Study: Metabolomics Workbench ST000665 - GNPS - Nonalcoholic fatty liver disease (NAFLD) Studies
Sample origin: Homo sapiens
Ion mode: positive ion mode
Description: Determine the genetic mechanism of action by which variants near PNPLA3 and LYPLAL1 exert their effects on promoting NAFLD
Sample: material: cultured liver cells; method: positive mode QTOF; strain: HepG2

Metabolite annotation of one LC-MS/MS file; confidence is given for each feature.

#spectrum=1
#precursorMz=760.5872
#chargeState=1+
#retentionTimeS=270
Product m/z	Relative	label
184.074	0.26	C5H15NO4P+
285.241	0.01
309.243	0.03	C19H33O3+
337.269	0.02
339.283	0.01
341.300	0.01
571.472	0.01
571.485	0.01	C34H68O4P+
583.477	0.02
601.477	0.03
601.494	0.02	C35H70O5P+
724.480	0.02
742.536	0.20
760.578	1.00	precursor
ID: [M+H]+ of PC 34:1, C42H82NO8P (rule-based lipid annotation).

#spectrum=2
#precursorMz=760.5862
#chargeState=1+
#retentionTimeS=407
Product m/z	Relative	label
86.098	0.02
125.000	0.06	C2H6O4P+
184.073	0.46	C5H15NO4P+
184.856	0.05
184.962	0.04
185.068	0.04
185.168	0.04
478.327	0.02
496.339	0.05	C24H51NO7P+
504.343	0.02	C26H51NO6P+
522.351	0.01
577.516	0.02
758.147	0.13
760.577	1.00
ID: [M+H]+ of PC 34:1, C42H82NO8P (rule-based lipid annotation).

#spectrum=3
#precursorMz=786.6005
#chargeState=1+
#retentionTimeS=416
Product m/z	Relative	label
86.098	0.02
125.001	0.05	C2H6O4P+
166.063	0.01
184.074	0.45	C5H15NO4P+
184.852	0.02
184.867	0.02
184.963	0.03
185.070	0.04
185.169	0.03
504.344	0.03	C26H51NO6P+
522.355	0.05	C26H53NO7P+
603.533	0.02
784.080	0.10
786.593	1.00	precursor
ID: [M+H]+ of PC 36:2, C44H84NO8P (rule-based lipid annotation). Sum composition; the individual chains are not resolved.

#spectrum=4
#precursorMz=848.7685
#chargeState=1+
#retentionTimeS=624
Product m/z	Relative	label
237.222	0.06	C16H29O+
265.253	0.07	C18H33O+
313.274	0.06	C19H37O3+
339.290	0.05	C21H39O3+
547.471	0.18	C35H63O4+
549.483	1.00
551.023	0.07
551.504	0.14	C35H67O4+
575.498	0.73
577.513	0.83
603.531	0.43
831.739	0.20
846.047	0.06
848.761	0.38
ID: [M+NH4]+ of TG 50:2, C53H98O6 (rule-based lipid annotation).

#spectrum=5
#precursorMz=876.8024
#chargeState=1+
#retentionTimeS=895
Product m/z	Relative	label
265.251	0.01
300.325	0.01
301.330	0.01
549.489	0.01
551.503	0.01
575.500	0.06
576.507	0.02
577.518	0.58	C37H69O4+
603.532	0.27	C39H71O4+
604.541	0.01
605.549	0.06	C39H73O4+
816.479	0.01
859.764	0.02
876.800	1.00	precursor
ID: Lipid: TG 52:2 (C55H102O6, [M+NH4]+). Only the total of carbons and double bonds is known.

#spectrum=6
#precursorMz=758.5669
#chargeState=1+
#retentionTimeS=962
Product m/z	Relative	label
147.066	0.01
184.073	0.23	C5H15NO4P+
281.051	0.03
341.018	0.02
355.066	0.01
415.030	0.01
429.087	0.02
503.109	0.02
758.567	1.00	precursor
ID: Lipid: PC 34:2 (C42H80NO8P, [M+H]+).
